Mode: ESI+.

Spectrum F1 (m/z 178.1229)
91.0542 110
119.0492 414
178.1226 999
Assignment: Ion formula C11H16NO+; adduct and structure open. Observed at 40 s.
Peaks:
  91.0542: C7H7+ (C4H9NO lost)
  119.0492: C8H7O+ (C3H9N lost)
  178.1226: C11H16NO+ precursor
Possible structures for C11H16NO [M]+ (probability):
  0.15 trimethyl(phenacyl)azanium, C[N+](C)(C)CC(=O)c1ccccc1
  0.05 (2-formylphenyl)methyl-trimethylazanium, C[N+](C)(C)Cc1ccccc1C=O
  0.80 something else

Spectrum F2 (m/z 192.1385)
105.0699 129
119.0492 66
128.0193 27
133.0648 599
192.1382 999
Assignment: Ion formula C12H18NO+; adduct and structure open. Class: Benzene and substituted derivatives. Observed at 41 s.
Peaks:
  105.0699: C8H9+ (C4H9NO lost)
  119.0492: C8H7O+ (C4H11N lost)
  133.0648: C9H9O+ (C3H9N lost)
  192.1382: C12H18NO+ precursor

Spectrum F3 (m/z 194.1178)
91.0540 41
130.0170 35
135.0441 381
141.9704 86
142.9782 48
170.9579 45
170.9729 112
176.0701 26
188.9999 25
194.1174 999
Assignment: Ion formula C11H16NO2+; adduct and structure open. Observed at 42 s.
Peaks:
  91.0540: C7H7+
  135.0441: C8H7O2+ (C3H9N lost)
  194.1174: C11H16NO2+ precursor

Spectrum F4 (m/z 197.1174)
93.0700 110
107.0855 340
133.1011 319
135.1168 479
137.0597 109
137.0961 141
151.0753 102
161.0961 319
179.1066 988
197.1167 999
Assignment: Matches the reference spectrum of Loliolide. Formula C11H16O3, ion [M+H]+, structure CC1(C)CC(O)CC2(C)OC(=O)C=C12. Isomers are not excluded. Observed at 53 s.
Peaks:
  93.0700: C7H9+
  107.0855: C8H11+ (C3H6O3 lost)
  133.1011: C10H13+ (CH2O2 + H2O lost)
  135.1168: C10H15+ (CH2O3 lost)
  137.0597: C8H9O2+ (C3H8O lost)
  137.0961: C9H13O+ (C2H4O2 lost)
  151.0753: C9H11O2+ (C2H6O lost)
  161.0961: C11H13O+ (2 H2O lost)
  179.1066: C11H15O2+ (H2O lost)
  197.1167: C11H17O3+ precursor

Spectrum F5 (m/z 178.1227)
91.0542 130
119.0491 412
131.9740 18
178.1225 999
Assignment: Ion formula C11H16NO+; adduct and structure open. Observed at 121 s.
Peaks:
  91.0542: C7H7+ (C4H9NO lost)
  119.0491: C8H7O+ (C3H9N lost)
  178.1225: C11H16NO+ precursor
Possible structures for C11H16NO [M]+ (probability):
  0.31 trimethyl(phenacyl)azanium, C[N+](C)(C)CC(=O)c1ccccc1
  0.69 something else

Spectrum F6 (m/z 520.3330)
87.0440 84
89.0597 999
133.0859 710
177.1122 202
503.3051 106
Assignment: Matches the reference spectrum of undecaethylene glycol. Formula C22H46O12, ion [M+NH4]+, structure OCCOCCOCCOCCOCCOCCOCCOCCOCCOCCOCCO. No standard was run, so an isomer is possible. Belongs to Organic oxygen compounds / Organooxygen compounds. Observed at 257 s.
Peaks:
  87.0440: C4H7O2+
  89.0597: C4H9O2+
  133.0859: C6H13O3+
  177.1122: C8H17O4+
  503.3051: C22H47O12+ (NH3 lost)

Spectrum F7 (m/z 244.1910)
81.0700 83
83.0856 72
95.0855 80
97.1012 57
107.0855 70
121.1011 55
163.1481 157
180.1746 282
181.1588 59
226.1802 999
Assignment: Likely formula C13H25NO3 ([M+H]+, ion C13H26NO3+). Class: Fatty Acyls. Observed at 443 s.
Peaks:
  81.0700: C6H9+
  83.0856: C6H11+
  95.0855: C7H11+
  97.1012: C7H13+
  107.0855: C8H11+
  121.1011: C9H13+
  163.1481: C12H19+ (CH7NO3 lost)
  180.1746: C12H22N+ (CH2O2 + H2O lost)
  181.1588: C12H21O+ (CH5NO2 lost)
  226.1802: C13H24NO2+ (H2O lost)
Possible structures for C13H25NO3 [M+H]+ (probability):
  0.21 13-amino-13-oxotridecanoic acid, NC(=O)CCCCCCCCCCCC(=O)O (in silico)
  0.79 something else

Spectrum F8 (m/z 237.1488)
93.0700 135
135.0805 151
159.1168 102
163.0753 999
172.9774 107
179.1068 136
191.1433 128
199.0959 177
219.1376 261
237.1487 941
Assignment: Ion formula C14H21O3+; adduct and structure open. Observed at 502 s.
Peaks:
  93.0700: C7H9+
  135.0805: C9H11O+
  159.1168: C12H15+ (C2H6O3 lost)
  163.0753: C10H11O2+ (C4H10O lost)
  179.1068: C11H15O2+ (C3H6O lost)
  191.1433: C13H19O+ (CH2O2 lost)
  219.1376: C14H19O2+ (H2O lost)
  237.1487: C14H21O3+ precursor

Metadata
Instrument: Q Exactive
Method: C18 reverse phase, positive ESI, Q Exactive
Run type: blank
Dataset: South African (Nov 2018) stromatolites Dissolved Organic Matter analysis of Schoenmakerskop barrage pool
